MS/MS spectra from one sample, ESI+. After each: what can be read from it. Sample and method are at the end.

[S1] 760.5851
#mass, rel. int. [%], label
760.5836, 100, C42H83NO8P+ (precursor)
184.0739, 58, C5H15NO4P+
758.1755, 6, 
125.0005, 4, C2H6O4P+
[M+H]+ of PC 34:1, C42H82NO8P (rule-based lipid annotation). Only the total of carbons and double bonds is known. RT 395 s.

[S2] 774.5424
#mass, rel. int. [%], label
774.5434, 100, C45H77NO7P+ (precursor)
385.2741, 42, 
390.2763, 21, C20H41NO4P+
633.5242, 11, 
508.2804, 3, C27H43NO6P+
184.0733, 2, C5H15NO4P+
Composition C45H77NO7P+; not identified further. RT 401 s.

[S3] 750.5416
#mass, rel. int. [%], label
750.5422, 100, C43H77NO7P+ (precursor)
361.2737, 39, C23H37O3+
390.2770, 25, 
609.5245, 13, C41H69O3+ (C2H8NO4P lost)
387.2906, 3, C25H39O3+
484.2810, 3, C25H43NO6P+
269.2281, 2, C20H29+
292.2979, 2, 
748.2062, 2, 
184.0736, 2, C5H15NO4P+
Ion C43H77NO7P+, likely [M+H]+ of C43H76NO7P; structure open. RT 408 s.

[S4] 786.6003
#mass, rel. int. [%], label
786.5983, 100, C44H85NO8P+ (precursor)
184.0737, 43, C5H15NO4P+
784.1067, 8, 
125.0006, 5, C2H6O4P+
184.8564, 4, 
524.3696, 3, C26H55NO7P+
185.0734, 2, 
184.9671, 2, 
86.0990, 2, 
phosphatidylcholine; PC 36:2; C44H84NO8P; [M+H]+. RT 408 s.

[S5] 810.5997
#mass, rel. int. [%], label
810.5994, 100, C46H85NO8P+ (precursor)
184.0740, 44, C5H15NO4P+
808.0300, 7, 
125.0008, 4, C2H6O4P+
524.3689, 2, C26H55NO7P+
Level 3: PC 38:4 | C46H84NO8P | [M+H]+. RT 409 s.

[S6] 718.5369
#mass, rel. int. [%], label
184.0740, 100, C5H15NO4P+
577.5171, 63, C37H69O4+ (C2H8NO4P lost)
Composition C39H77NO8P+; not identified further. Class: Glycerophospholipids. RT 410 s.

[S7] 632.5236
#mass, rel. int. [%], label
337.2746, 100, C21H37O3+
632.5254, 93, C39H70NO5+ (precursor)
615.4957, 91, C39H67O5+ (NH3 lost)
335.2575, 57, C21H35O3+
597.4928, 46, C39H65O4+ (H2O + NH3 lost)
261.2249, 21, 
263.2375, 11, C18H31O+
243.2178, 10, 
135.1194, 6, 
147.1173, 5, C11H15+
DG 18:2_18:3, C39H66O5, [M+NH4]+; diacylglycerol by its class-specific fragments. RT 415 s.

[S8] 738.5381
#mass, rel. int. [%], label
738.5408, 100, C42H77NO7P+ (precursor)
361.2735, 39, C23H37O3+
378.2758, 20, C19H41NO4P+
597.5273, 8, C40H69O3+ (C2H8NO4P lost)
484.2834, 4, C25H43NO6P+
280.3012, 3, C19H38N+
269.2315, 2, 
203.1800, 2, C15H23+
Ion C42H77NO7P+, likely [M+H]+ of C42H76NO7P; structure open. Class: Glycerophospholipids. RT 420 s.

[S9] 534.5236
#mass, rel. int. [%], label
534.5258, 100, C35H68NO2+ (precursor)
264.2694, 98, C18H34N+
282.2801, 13, C18H36NO+
516.5136, 11, C35H66NO+ (H2O lost)
252.2691, 9, C17H34N+
Composition C35H68NO2+; not identified further. Class: Sphingolipids. RT 425 s.

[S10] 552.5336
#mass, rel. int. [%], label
534.5240, 100, C35H68NO2+ (H2O lost)
264.2695, 99, C18H34N+
552.5333, 18, C35H70NO3+ (precursor)
282.2798, 15, C18H36NO+
516.5135, 13, C35H66NO+ (2 H2O lost)
252.2690, 10, C17H34N+
Fragments are those of a ceramide. Mass fits Cer 18:1;O2/17:0, C35H69NO3, as [M+H]+. RT 425 s.

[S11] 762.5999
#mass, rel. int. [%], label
762.5999, 100, C42H85NO8P+ (precursor)
184.0742, 47, C5H15NO4P+
760.1841, 5, 
125.0010, 3, C2H6O4P+
Lipid: PC 34:0 (C42H84NO8P, [M+H]+). RT 426 s.

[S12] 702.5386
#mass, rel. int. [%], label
702.5441, 100, C39H77NO7P+ (precursor)
339.2896, 51, C21H39O3+
364.2605, 25, C18H39NO4P+
313.2749, 14, C19H37O3+
561.5327, 13, 
390.2797, 7, C20H41NO4P+
392.2932, 7, C20H43NO4P+
462.3033, 5, 
311.2628, 5, C22H33N+•
121.1009, 3, C9H13+
Ion C39H77NO7P+, likely [M+H]+ of C39H76NO7P; structure open. RT 431 s.

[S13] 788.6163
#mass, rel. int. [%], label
788.6154, 100, C44H87NO8P+ (precursor)
184.0741, 38, C5H15NO4P+
786.1142, 5, 
125.0008, 2, C2H6O4P+
Lipid: PC 36:1 (C44H86NO8P, [M+H]+). RT 433 s.

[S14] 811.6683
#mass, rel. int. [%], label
811.6671, 100, C47H92N2O6P+ (precursor)
184.0742, 77, C5H15NO4P+
793.6573, 9, C47H90N2O5P+ (H2O lost)
809.0925, 7, 
125.0009, 5, C2H6O4P+
Level 3: SM 42:3;O2 | C47H91N2O6P | [M+H]+. RT 434 s.

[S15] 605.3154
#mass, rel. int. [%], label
605.3150, 100, C33H51O6P2+ (precursor)
279.1155, 55, 
335.1781, 40, 
271.2061, 24, C19H27O+
223.0525, 20, C11H12O3P+
549.2525, 11, 
215.1436, 10, C15H19O+
297.1260, 10, 
493.1903, 8, 
343.0863, 8, 
Formula C33H50O6P2, ion [M+H]+. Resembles Bis (2,4-di-tert-butylphenyl) pentaerythritol diphosphite (CC(C)(C)c1ccc(OP2OCC3(CO2)COP(Oc2ccc(C(C)(C)C)cc2C(C)(C)C)OC3)c(C(C)(C)C)c1) but not peak for peak; possibly an isomer. RT 435 s.

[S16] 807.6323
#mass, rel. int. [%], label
807.6346, 100, C45H89N2NaO6P+ (precursor)
748.5604, 19, C42H80NNaO6P+ (C3H9N lost)
624.5681, 12, 
184.0733, 4, 
666.5823, 1, 
627.5854, 1, 
[M+Na]+ of SM 40:2;O2, C45H89N2O6P. RT 441 s.

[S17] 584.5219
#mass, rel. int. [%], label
549.4888, 100, C35H65O4+ (H2O + NH3 lost)
313.2744, 31, C19H37O3+
311.2591, 16, C19H35O3+
339.2923, 12, C21H39O3+
285.2421, 11, C17H33O3+
DG 32:1, C35H66O5, [M+NH4]+; diacylglycerol by its class-specific fragments. RT 449 s.

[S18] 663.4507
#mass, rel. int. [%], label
663.4536, 100, C42H64O4P+ (precursor)
607.3904, 50, C38H56O4P+ (C4H8 lost)
495.2656, 47, C30H40O4P+ (C12H24 lost)
551.3272, 46, C34H48O4P+ (C8H16 lost)
439.2029, 16, C26H32O4P+
383.1389, 5, C22H24O4P+
327.0782, 2, 
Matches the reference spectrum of Tris(2,4-di-tert-butylphenyl)phosphate. Formula C42H63O4P, ion [M+H]+, structure CC(C)(C)c1ccc(OP(=O)(Oc2ccc(C(C)(C)C)cc2C(C)(C)C)Oc2ccc(C(C)(C)C)cc2C(C)(C)C)c(C(C)(C)C)c1. RT 453 s.

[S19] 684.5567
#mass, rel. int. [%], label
495.2672, 100, 
439.2022, 63, 
684.5649, 51, C43H74NO5+ (precursor)
649.5154, 35, C43H69O4+ (H2O + NH3 lost)
667.5357, 29, C43H71O5+ (NH3 lost)
339.2889, 29, C21H39O3+
327.0795, 20, 
551.3235, 19, 
383.1382, 18, 
551.3541, 13, 
diacylglycerol; DG 18:1_22:6; C43H70O5; [M+NH4]+. RT 454 s.

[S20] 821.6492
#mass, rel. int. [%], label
821.6488, 100, C46H91N2NaO6P+ (precursor)
762.5759, 22, C43H82NNaO6P+ (C3H9N lost)
638.5815, 13, 
761.4158, 3, 
Ion C46H91N2NaO6P+, likely [M+Na]+ of C46H91N2O6P; structure open. RT 456 s.

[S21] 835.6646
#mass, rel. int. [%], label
835.6654, 100, C47H93N2NaO6P+ (precursor)
776.5919, 25, C44H84NNaO6P+ (C3H9N lost)
652.5995, 14, 
[M+Na]+ of SM 42:2;O2, C47H93N2O6P. RT 459 s.

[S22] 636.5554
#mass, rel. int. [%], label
601.5190, 100, C39H69O4+ (H2O + NH3 lost)
339.2905, 72, C21H39O3+
337.2744, 66, C21H37O3+
636.5515, 47, C39H74NO5+ (precursor)
619.5293, 23, C39H71O5+ (NH3 lost)
Level 3: DG 18:1_18:2 | C39H70O5 | [M+NH4]+. Chain lengths come from the fragments; sn-positions and double-bond positions are open. RT 460 s.

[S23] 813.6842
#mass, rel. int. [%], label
813.6822, 100, C47H94N2O6P+ (precursor)
184.0739, 55, C5H15NO4P+
795.6721, 7, C47H92N2O5P+ (H2O lost)
811.1021, 5, 
125.0007, 3, C2H6O4P+
Level 3: SM 42:2;O2 | C47H93N2O6P | [M+H]+. RT 461 s.

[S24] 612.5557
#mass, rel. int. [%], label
577.5183, 100, C37H69O4+ (H2O + NH3 lost)
339.2899, 85, C21H39O3+
313.2744, 81, C19H37O3+
612.5550, 20, C37H74NO5+ (precursor)
595.5287, 10, C37H71O5+ (NH3 lost)
DG 16:0_18:1, C37H70O5, [M+NH4]+; diacylglycerol by its class-specific fragments. RT 476 s.

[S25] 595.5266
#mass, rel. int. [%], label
577.5193, 100, C37H69O4+ (H2O lost)
313.2739, 56, C19H37O3+
339.2903, 45, C21H39O3+
595.5269, 41, C37H71O5+ (precursor)
265.2615, 5, 
Ion formula probably C37H71O5+. RT 478 s.

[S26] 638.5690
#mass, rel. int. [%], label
339.2896, 100, C21H39O3+
603.5347, 78, C39H71O4+ (H2O + NH3 lost)
638.5710, 32, C39H76NO5+ (precursor)
621.5439, 8, C39H73O5+ (NH3 lost)
Lipid: DG 18:1_18:1 (C39H72O5, [M+NH4]+). RT 481 s.

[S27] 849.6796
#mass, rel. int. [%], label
849.6784, 100, C48H95N2NaO6P+ (precursor)
790.6097, 17, C45H86NNaO6P+ (C3H9N lost)
666.6145, 12, 
184.0760, 1, C12H10NO+
[M+Na]+ of SM 43:2;O2, C48H95N2O6P. RT 487 s.

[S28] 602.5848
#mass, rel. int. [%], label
602.5873, 100, C40H76NO2+ (precursor)
262.2534, 35, C18H32N+
280.2637, 11, C18H34NO+
584.5704, 5, 
236.2397, 4, 
195.0343, 2, 
264.2690, 2, C18H34N+
584.5573, 2, 
Composition C40H76NO2+; not identified further. RT 488 s.

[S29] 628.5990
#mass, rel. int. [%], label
628.6037, 100, C42H78NO2+ (precursor)
262.2547, 22, C18H32N+
264.2689, 18, C18H34N+
610.5962, 9, C42H76NO+ (H2O lost)
280.2606, 4, 
282.2800, 4, C18H36NO+
252.2666, 3, 
250.2542, 3, C17H32N+
598.5786, 1, 
598.6010, 1, 
Composition C42H78NO2+; not identified further. RT 488 s.

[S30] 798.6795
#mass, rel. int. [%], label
780.6700, 100, C47H90NO7+ (H2O lost)
618.6144, 45, C45H78+•
798.6832, 43, C47H92NO8+ (precursor)
264.2680, 20, C18H34N+
600.6073, 13, C41H78NO+ (C6H14O7 lost)
636.6370, 5, 
602.6208, 4, C41H80NO+ (C6H12O7 lost)
Ion C47H92NO8+, likely [M+H]+ of C47H91NO8; structure open. Class: Sphingolipids. RT 489 s.

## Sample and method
Source given for the study: Homo sapiens/Rattus norvegicus
Method: QTOF positive mode
Study: Metabolomics Workbench ST000661 - GNPS - CHOICE clinical weight loss study
